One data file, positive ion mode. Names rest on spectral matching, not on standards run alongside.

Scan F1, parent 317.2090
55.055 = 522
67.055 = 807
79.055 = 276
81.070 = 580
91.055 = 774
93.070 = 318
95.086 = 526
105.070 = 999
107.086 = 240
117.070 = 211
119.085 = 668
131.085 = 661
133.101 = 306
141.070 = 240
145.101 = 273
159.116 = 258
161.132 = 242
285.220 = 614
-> Best ion formula, uncertain: C20H29O3+. It comes off at 7.7 min.
Peak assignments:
  m/z 161.132 C12H17+
  m/z 159.116 C12H15+
  m/z 145.101 C11H13+
  m/z 141.070 C11H9+
  m/z 133.101 C10H13+
  m/z 131.085 C10H11+
  m/z 119.085 C9H11+
  m/z 117.070 C9H9+
  m/z 107.086 C8H11+
  m/z 105.070 C8H9+
  m/z 95.086 C7H11+
  m/z 93.070 C7H9+
  m/z 91.055 C7H7+
  m/z 81.070 C6H9+
  m/z 79.055 C6H7+
  m/z 67.055 C5H7+
  m/z 55.055 C4H7+

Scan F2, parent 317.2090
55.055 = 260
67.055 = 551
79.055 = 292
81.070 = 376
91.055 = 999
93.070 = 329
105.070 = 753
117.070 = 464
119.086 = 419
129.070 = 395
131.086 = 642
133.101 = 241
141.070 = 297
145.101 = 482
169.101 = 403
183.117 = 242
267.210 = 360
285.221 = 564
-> Best ion formula, uncertain: C20H29O3+. It comes off at 7.7 min.
Peak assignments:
  m/z 183.117 C14H15+
  m/z 169.101 C13H13+
  m/z 145.101 C11H13+
  m/z 141.070 C11H9+
  m/z 133.101 C10H13+
  m/z 131.086 C10H11+
  m/z 129.070 C10H9+
  m/z 119.086 C9H11+
  m/z 117.070 C9H9+
  m/z 105.070 C8H9+
  m/z 93.070 C7H9+
  m/z 91.055 C7H7+
  m/z 81.070 C6H9+
  m/z 79.055 C6H7+
  m/z 67.055 C5H7+
  m/z 55.055 C4H7+

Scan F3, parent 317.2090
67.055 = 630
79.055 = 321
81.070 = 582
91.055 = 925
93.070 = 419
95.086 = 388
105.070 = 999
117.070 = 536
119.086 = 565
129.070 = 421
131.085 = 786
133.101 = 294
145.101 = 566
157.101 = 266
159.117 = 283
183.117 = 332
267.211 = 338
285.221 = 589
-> Best ion formula, uncertain: C20H29O3+. It comes off at 7.8 min.
Peak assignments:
  m/z 183.117 C14H15+
  m/z 159.117 C12H15+
  m/z 157.101 C12H13+
  m/z 145.101 C11H13+
  m/z 133.101 C10H13+
  m/z 131.085 C10H11+
  m/z 129.070 C10H9+
  m/z 119.086 C9H11+
  m/z 117.070 C9H9+
  m/z 105.070 C8H9+
  m/z 95.086 C7H11+
  m/z 93.070 C7H9+
  m/z 91.055 C7H7+
  m/z 81.070 C6H9+
  m/z 79.055 C6H7+
  m/z 67.055 C5H7+

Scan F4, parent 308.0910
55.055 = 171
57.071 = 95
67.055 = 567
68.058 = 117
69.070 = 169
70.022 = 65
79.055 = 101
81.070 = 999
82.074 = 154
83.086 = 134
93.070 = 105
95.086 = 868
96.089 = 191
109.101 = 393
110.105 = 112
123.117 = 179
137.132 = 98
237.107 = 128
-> Formula only (level 4): ion C18H14NO4+; adduct uncertain. It comes off at 8.2 min.
Peak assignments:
  m/z 79.055 C6H7+
  m/z 67.055 C5H7+
  m/z 55.055 C4H7+

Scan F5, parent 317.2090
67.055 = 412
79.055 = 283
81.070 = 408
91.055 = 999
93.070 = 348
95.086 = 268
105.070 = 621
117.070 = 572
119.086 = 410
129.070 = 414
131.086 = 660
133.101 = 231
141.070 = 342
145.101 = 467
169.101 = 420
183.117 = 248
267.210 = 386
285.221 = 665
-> Best ion formula, uncertain: C20H29O3+. It comes off at 7.7 min.
Peak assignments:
  m/z 183.117 C14H15+
  m/z 169.101 C13H13+
  m/z 145.101 C11H13+
  m/z 141.070 C11H9+
  m/z 133.101 C10H13+
  m/z 131.086 C10H11+
  m/z 129.070 C10H9+
  m/z 119.086 C9H11+
  m/z 117.070 C9H9+
  m/z 105.070 C8H9+
  m/z 95.086 C7H11+
  m/z 93.070 C7H9+
  m/z 91.055 C7H7+
  m/z 81.070 C6H9+
  m/z 79.055 C6H7+
  m/z 67.055 C5H7+

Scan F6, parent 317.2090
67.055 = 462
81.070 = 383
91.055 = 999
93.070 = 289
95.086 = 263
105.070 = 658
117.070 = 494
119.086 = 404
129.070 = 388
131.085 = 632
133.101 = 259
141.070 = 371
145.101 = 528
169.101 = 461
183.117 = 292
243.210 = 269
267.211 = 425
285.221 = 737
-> Best ion formula, uncertain: C20H29O3+. It comes off at 7.7 min.
Peak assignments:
  m/z 243.210 C18H27+ loss of C2H2O3
  m/z 183.117 C14H15+
  m/z 169.101 C13H13+
  m/z 145.101 C11H13+
  m/z 141.070 C11H9+
  m/z 133.101 C10H13+
  m/z 131.085 C10H11+
  m/z 129.070 C10H9+
  m/z 119.086 C9H11+
  m/z 117.070 C9H9+
  m/z 105.070 C8H9+
  m/z 95.086 C7H11+
  m/z 93.070 C7H9+
  m/z 91.055 C7H7+
  m/z 81.070 C6H9+
  m/z 67.055 C5H7+

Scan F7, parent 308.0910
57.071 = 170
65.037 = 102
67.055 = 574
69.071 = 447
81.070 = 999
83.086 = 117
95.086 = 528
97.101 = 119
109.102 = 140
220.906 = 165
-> Precursor ion composition C18H14NO4+; no structure assigned. It comes off at 7.4 min.
Peak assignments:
  m/z 67.055 C5H7+

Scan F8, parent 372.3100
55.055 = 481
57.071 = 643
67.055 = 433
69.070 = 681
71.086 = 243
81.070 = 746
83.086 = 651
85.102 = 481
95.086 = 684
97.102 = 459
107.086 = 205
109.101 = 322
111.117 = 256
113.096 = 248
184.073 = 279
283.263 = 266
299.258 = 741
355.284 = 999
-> Ion formula C21H42NO4+; adduct and structure open. It comes off at 7.1 min.
Peak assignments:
  m/z 355.284 C21H39O4+ loss of NH3
  m/z 299.258 C18H35O3+ loss of C3H7NO
  m/z 283.263 C18H35O2+ loss of C3H7NO2
  m/z 113.096 C7H13O+
  m/z 111.117 C8H15+
  m/z 109.101 C8H13+
  m/z 107.086 C8H11+
  m/z 97.102 C7H13+
  m/z 95.086 C7H11+
  m/z 85.102 C6H13+
  m/z 83.086 C6H11+
  m/z 81.070 C6H9+
  m/z 71.086 C5H11+
  m/z 69.070 C5H9+
  m/z 67.055 C5H7+
  m/z 57.071 C4H9+
  m/z 55.055 C4H7+

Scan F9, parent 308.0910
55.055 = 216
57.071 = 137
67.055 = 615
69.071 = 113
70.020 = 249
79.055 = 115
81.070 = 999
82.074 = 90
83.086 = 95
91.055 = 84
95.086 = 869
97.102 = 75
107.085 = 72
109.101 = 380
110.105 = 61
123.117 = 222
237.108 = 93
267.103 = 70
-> The ion is best explained as C18H14NO4+. It comes off at 8.3 min.
Peak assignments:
  m/z 91.055 C7H7+
  m/z 79.055 C6H7+
  m/z 67.055 C5H7+
  m/z 55.055 C4H7+

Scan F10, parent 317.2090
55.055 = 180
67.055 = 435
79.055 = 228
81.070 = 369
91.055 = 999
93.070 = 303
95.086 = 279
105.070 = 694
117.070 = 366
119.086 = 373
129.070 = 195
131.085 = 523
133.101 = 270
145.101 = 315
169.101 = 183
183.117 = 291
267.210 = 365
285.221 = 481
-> Best ion formula, uncertain: C20H29O3+. It comes off at 7.9 min.
Peak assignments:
  m/z 183.117 C14H15+
  m/z 169.101 C13H13+
  m/z 145.101 C11H13+
  m/z 133.101 C10H13+
  m/z 131.085 C10H11+
  m/z 129.070 C10H9+
  m/z 119.086 C9H11+
  m/z 117.070 C9H9+
  m/z 105.070 C8H9+
  m/z 95.086 C7H11+
  m/z 93.070 C7H9+
  m/z 91.055 C7H7+
  m/z 81.070 C6H9+
  m/z 79.055 C6H7+
  m/z 67.055 C5H7+
  m/z 55.055 C4H7+

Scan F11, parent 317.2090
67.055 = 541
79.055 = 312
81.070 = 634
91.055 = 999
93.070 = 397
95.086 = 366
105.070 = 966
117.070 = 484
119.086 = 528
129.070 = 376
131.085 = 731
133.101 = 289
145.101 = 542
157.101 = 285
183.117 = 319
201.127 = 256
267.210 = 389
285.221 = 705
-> Best ion formula, uncertain: C20H29O3+. It comes off at 7.8 min.
Peak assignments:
  m/z 201.127 C14H17O+
  m/z 183.117 C14H15+
  m/z 157.101 C12H13+
  m/z 145.101 C11H13+
  m/z 133.101 C10H13+
  m/z 131.085 C10H11+
  m/z 129.070 C10H9+
  m/z 119.086 C9H11+
  m/z 117.070 C9H9+
  m/z 105.070 C8H9+
  m/z 95.086 C7H11+
  m/z 93.070 C7H9+
  m/z 91.055 C7H7+
  m/z 81.070 C6H9+
  m/z 79.055 C6H7+
  m/z 67.055 C5H7+

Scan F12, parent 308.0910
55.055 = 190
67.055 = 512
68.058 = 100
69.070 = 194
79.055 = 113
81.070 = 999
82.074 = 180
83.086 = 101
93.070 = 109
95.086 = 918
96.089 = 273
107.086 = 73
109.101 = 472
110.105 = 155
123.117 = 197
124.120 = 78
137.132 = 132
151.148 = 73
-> The ion is best explained as C18H14NO4+. It comes off at 8.2 min.
Peak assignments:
  m/z 79.055 C6H7+
  m/z 67.055 C5H7+
  m/z 55.055 C4H7+

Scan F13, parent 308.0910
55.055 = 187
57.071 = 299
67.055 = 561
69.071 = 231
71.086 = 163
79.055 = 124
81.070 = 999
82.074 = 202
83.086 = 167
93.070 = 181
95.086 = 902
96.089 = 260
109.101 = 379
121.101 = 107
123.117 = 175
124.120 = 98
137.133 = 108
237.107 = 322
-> Formula only (level 4): ion C18H14NO4+; adduct uncertain. It comes off at 8.1 min.
Peak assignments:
  m/z 79.055 C6H7+
  m/z 67.055 C5H7+
  m/z 55.055 C4H7+

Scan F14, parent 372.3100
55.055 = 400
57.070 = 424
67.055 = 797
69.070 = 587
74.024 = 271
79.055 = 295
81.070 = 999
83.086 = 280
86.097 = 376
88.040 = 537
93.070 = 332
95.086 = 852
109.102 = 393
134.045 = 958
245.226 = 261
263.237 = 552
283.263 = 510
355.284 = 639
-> Ion formula C21H42NO4+; adduct and structure open. It comes off at 7.3 min.
Peak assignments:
  m/z 355.284 C21H39O4+ loss of NH3
  m/z 283.263 C18H35O2+ loss of C3H7NO2
  m/z 263.237 C18H31O+
  m/z 245.226 C18H29+
  m/z 134.045 C4H8NO4+
  m/z 109.102 C8H13+
  m/z 95.086 C7H11+
  m/z 93.070 C7H9+
  m/z 88.040 C3H6NO2+
  m/z 86.097 C5H12N+
  m/z 83.086 C6H11+
  m/z 81.070 C6H9+
  m/z 79.055 C6H7+
  m/z 74.024 C2H4NO2+
  m/z 69.070 C5H9+
  m/z 67.055 C5H7+
  m/z 57.070 C4H9+
  m/z 55.055 C4H7+

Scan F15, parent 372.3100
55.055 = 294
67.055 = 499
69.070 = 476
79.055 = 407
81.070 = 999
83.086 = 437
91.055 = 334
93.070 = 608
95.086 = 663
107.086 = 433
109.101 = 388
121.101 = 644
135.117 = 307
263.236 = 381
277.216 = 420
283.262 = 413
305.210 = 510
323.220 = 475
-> Ion formula C21H42NO4+; adduct and structure open. It comes off at 7.5 min.
Peak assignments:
  m/z 283.262 C18H35O2+ loss of C3H7NO2
  m/z 277.216 C18H29O2+ loss of C3H13NO2
  m/z 263.236 C18H31O+
  m/z 135.117 C10H15+
  m/z 121.101 C9H13+
  m/z 109.101 C8H13+
  m/z 107.086 C8H11+
  m/z 95.086 C7H11+
  m/z 93.070 C7H9+
  m/z 91.055 C7H7+
  m/z 83.086 C6H11+
  m/z 81.070 C6H9+
  m/z 79.055 C6H7+
  m/z 69.070 C5H9+
  m/z 67.055 C5H7+
  m/z 55.055 C4H7+

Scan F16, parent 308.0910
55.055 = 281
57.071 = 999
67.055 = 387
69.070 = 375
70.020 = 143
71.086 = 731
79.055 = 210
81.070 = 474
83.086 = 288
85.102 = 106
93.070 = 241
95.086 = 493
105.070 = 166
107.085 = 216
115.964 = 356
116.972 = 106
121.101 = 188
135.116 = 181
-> Level 4: C18H14NO4+. It comes off at 8.1 min.
Peak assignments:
  m/z 105.070 C8H9+
  m/z 79.055 C6H7+
  m/z 67.055 C5H7+
  m/z 55.055 C4H7+

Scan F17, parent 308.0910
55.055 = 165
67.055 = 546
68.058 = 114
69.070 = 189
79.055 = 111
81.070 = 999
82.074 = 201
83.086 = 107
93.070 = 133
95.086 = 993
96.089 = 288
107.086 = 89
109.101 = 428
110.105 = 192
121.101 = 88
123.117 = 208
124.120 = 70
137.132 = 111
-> Level 4: C18H14NO4+. It comes off at 8.2 min.
Peak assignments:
  m/z 79.055 C6H7+
  m/z 67.055 C5H7+
  m/z 55.055 C4H7+

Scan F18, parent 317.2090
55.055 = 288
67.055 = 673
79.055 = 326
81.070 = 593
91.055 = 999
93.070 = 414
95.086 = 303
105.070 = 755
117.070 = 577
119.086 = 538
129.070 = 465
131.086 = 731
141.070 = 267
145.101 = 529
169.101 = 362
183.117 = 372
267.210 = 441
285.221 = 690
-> Best ion formula, uncertain: C20H29O3+. It comes off at 7.8 min.
Peak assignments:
  m/z 183.117 C14H15+
  m/z 169.101 C13H13+
  m/z 145.101 C11H13+
  m/z 141.070 C11H9+
  m/z 131.086 C10H11+
  m/z 129.070 C10H9+
  m/z 119.086 C9H11+
  m/z 117.070 C9H9+
  m/z 105.070 C8H9+
  m/z 95.086 C7H11+
  m/z 93.070 C7H9+
  m/z 91.055 C7H7+
  m/z 81.070 C6H9+
  m/z 79.055 C6H7+
  m/z 67.055 C5H7+
  m/z 55.055 C4H7+

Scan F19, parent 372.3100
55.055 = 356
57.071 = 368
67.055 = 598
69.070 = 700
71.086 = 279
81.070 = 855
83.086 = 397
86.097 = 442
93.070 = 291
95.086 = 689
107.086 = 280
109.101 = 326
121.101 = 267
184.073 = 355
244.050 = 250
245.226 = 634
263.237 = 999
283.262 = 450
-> Formula only (level 4): ion C21H42NO4+; adduct uncertain. It comes off at 7.6 min.
Peak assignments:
  m/z 283.262 C18H35O2+ loss of C3H7NO2
  m/z 263.237 C18H31O+
  m/z 245.226 C18H29+
  m/z 121.101 C9H13+
  m/z 109.101 C8H13+
  m/z 107.086 C8H11+
  m/z 95.086 C7H11+
  m/z 93.070 C7H9+
  m/z 83.086 C6H11+
  m/z 81.070 C6H9+
  m/z 71.086 C5H11+
  m/z 69.070 C5H9+
  m/z 67.055 C5H7+
  m/z 57.071 C4H9+
  m/z 55.055 C4H7+

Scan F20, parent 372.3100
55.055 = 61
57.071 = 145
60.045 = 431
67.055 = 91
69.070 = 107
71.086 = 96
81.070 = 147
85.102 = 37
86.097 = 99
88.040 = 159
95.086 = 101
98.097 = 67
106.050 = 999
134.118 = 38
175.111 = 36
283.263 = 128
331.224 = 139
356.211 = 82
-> C21H41NO4, [M+H]+: Ser-C18:0 or an isomer (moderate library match). CCCCCCCCCCCCCCCCCC(=O)NC(CO)C(=O)O Chain, branch and double-bond positions are not determined. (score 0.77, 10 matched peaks). It comes off at 8.0 min.
Peak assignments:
  m/z 106.050 C3H8NO3+
  m/z 95.086 C7H11+
  m/z 88.040 C3H6NO2+
  m/z 85.102 C6H13+
  m/z 81.070 C6H9+
  m/z 71.086 C5H11+
  m/z 67.055 C5H7+
  m/z 60.045 C2H6NO+
  m/z 57.071 C4H9+

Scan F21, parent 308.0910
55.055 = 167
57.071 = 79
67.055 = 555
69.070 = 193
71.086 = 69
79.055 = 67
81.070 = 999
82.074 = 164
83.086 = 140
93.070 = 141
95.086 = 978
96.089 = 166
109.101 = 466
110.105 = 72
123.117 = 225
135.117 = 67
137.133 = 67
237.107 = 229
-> Level 4: C18H14NO4+. It comes off at 8.2 min.
Peak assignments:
  m/z 79.055 C6H7+
  m/z 67.055 C5H7+
  m/z 55.055 C4H7+

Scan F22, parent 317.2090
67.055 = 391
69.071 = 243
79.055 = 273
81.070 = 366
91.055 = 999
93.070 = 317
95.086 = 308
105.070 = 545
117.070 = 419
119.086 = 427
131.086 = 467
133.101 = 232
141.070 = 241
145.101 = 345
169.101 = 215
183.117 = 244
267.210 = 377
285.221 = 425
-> Best ion formula, uncertain: C20H29O3+. It comes off at 7.9 min.
Peak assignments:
  m/z 183.117 C14H15+
  m/z 169.101 C13H13+
  m/z 145.101 C11H13+
  m/z 141.070 C11H9+
  m/z 133.101 C10H13+
  m/z 131.086 C10H11+
  m/z 119.086 C9H11+
  m/z 117.070 C9H9+
  m/z 105.070 C8H9+
  m/z 95.086 C7H11+
  m/z 93.070 C7H9+
  m/z 91.055 C7H7+
  m/z 81.070 C6H9+
  m/z 79.055 C6H7+
  m/z 69.071 C5H9+
  m/z 67.055 C5H7+

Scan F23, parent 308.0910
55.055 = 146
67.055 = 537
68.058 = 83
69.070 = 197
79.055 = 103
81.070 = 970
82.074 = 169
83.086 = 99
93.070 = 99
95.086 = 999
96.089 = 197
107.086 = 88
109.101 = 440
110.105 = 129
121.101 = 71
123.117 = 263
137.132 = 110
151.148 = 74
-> The ion is best explained as C18H14NO4+. It comes off at 8.2 min.
Peak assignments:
  m/z 79.055 C6H7+
  m/z 67.055 C5H7+
  m/z 55.055 C4H7+

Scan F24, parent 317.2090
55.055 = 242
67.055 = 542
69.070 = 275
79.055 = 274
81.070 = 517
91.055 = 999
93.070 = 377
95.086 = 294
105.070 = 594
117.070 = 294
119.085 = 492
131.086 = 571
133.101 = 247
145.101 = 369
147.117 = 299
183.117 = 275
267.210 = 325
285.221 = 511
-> Best ion formula, uncertain: C20H29O3+. It comes off at 7.9 min.
Peak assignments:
  m/z 183.117 C14H15+
  m/z 147.117 C11H15+
  m/z 145.101 C11H13+
  m/z 133.101 C10H13+
  m/z 131.086 C10H11+
  m/z 119.085 C9H11+
  m/z 117.070 C9H9+
  m/z 105.070 C8H9+
  m/z 95.086 C7H11+
  m/z 93.070 C7H9+
  m/z 91.055 C7H7+
  m/z 81.070 C6H9+
  m/z 79.055 C6H7+
  m/z 69.070 C5H9+
  m/z 67.055 C5H7+
  m/z 55.055 C4H7+

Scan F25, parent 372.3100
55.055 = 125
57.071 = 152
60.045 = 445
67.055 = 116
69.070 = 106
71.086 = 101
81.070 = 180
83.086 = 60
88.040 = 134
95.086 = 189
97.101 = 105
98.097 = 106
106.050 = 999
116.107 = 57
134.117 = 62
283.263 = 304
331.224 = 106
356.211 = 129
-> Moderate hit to Ser-C18:0, CCCCCCCCCCCCCCCCCC(=O)NC(CO)C(=O)O; C21H41NO4 as [M+H]+. The formula is firmer than the structure. Branching and double-bond position are not determined by this spectrum. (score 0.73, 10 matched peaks). It comes off at 8.0 min.
Peak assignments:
  m/z 106.050 C3H8NO3+
  m/z 95.086 C7H11+
  m/z 88.040 C3H6NO2+
  m/z 81.070 C6H9+
  m/z 71.086 C5H11+
  m/z 67.055 C5H7+
  m/z 60.045 C2H6NO+
  m/z 57.071 C4H9+

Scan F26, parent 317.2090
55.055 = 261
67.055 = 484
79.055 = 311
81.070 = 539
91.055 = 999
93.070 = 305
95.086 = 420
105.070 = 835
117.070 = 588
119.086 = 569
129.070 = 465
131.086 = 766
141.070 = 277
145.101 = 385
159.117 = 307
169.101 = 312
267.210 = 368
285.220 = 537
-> Best ion formula, uncertain: C20H29O3+. It comes off at 7.8 min.
Peak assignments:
  m/z 169.101 C13H13+
  m/z 159.117 C12H15+
  m/z 145.101 C11H13+
  m/z 141.070 C11H9+
  m/z 131.086 C10H11+
  m/z 129.070 C10H9+
  m/z 119.086 C9H11+
  m/z 117.070 C9H9+
  m/z 105.070 C8H9+
  m/z 95.086 C7H11+
  m/z 93.070 C7H9+
  m/z 91.055 C7H7+
  m/z 81.070 C6H9+
  m/z 79.055 C6H7+
  m/z 67.055 C5H7+
  m/z 55.055 C4H7+

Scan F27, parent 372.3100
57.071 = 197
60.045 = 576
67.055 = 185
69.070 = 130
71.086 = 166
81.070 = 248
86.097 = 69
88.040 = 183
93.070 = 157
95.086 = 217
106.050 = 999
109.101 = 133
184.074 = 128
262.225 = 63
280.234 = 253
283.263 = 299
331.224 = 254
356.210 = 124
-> Ion formula C21H42NO4+; adduct and structure open. It comes off at 7.9 min.
Peak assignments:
  m/z 283.263 C18H35O2+ loss of C3H7NO2
  m/z 109.101 C8H13+
  m/z 106.050 C3H8NO3+
  m/z 95.086 C7H11+
  m/z 93.070 C7H9+
  m/z 88.040 C3H6NO2+
  m/z 86.097 C5H12N+
  m/z 81.070 C6H9+
  m/z 71.086 C5H11+
  m/z 69.070 C5H9+
  m/z 67.055 C5H7+
  m/z 60.045 C2H6NO+
  m/z 57.071 C4H9+

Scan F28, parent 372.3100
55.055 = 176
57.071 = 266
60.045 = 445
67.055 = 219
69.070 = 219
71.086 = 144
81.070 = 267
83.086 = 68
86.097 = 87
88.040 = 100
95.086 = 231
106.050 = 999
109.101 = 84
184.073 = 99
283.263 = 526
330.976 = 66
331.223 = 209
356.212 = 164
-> Ion formula C21H42NO4+; adduct and structure open. Class: Carboxylic acids and derivatives. It comes off at 8.0 min.
Peak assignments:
  m/z 283.263 C18H35O2+ loss of C3H7NO2
  m/z 109.101 C8H13+
  m/z 106.050 C3H8NO3+
  m/z 95.086 C7H11+
  m/z 88.040 C3H6NO2+
  m/z 86.097 C5H12N+
  m/z 83.086 C6H11+
  m/z 81.070 C6H9+
  m/z 71.086 C5H11+
  m/z 69.070 C5H9+
  m/z 67.055 C5H7+
  m/z 60.045 C2H6NO+
  m/z 57.071 C4H9+
  m/z 55.055 C4H7+

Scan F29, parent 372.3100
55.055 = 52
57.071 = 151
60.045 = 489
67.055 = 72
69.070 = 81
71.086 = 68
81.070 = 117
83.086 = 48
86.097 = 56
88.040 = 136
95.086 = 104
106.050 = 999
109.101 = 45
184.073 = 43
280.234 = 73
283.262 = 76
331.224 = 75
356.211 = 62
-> [M+H]+ of C21H41NO4. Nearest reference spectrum Ser-C18:0, CCCCCCCCCCCCCCCCCC(=O)NC(CO)C(=O)O; the fit is partial, so an isomer is as likely. Branching and double-bond position are not determined by this spectrum. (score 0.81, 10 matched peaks). It comes off at 7.9 min.
Peak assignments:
  m/z 109.101 C8H13+
  m/z 106.050 C3H8NO3+
  m/z 95.086 C7H11+
  m/z 88.040 C3H6NO2+
  m/z 81.070 C6H9+
  m/z 71.086 C5H11+
  m/z 67.055 C5H7+
  m/z 60.045 C2H6NO+
  m/z 57.071 C4H9+

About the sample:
Organism or sample type: Papio
Acquired on: Q Exactive
Preparation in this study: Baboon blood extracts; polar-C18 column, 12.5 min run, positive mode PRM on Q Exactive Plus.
Material: blood
Method: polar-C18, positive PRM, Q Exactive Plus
Project: Massive UTEP BB Pos PRM 04192019
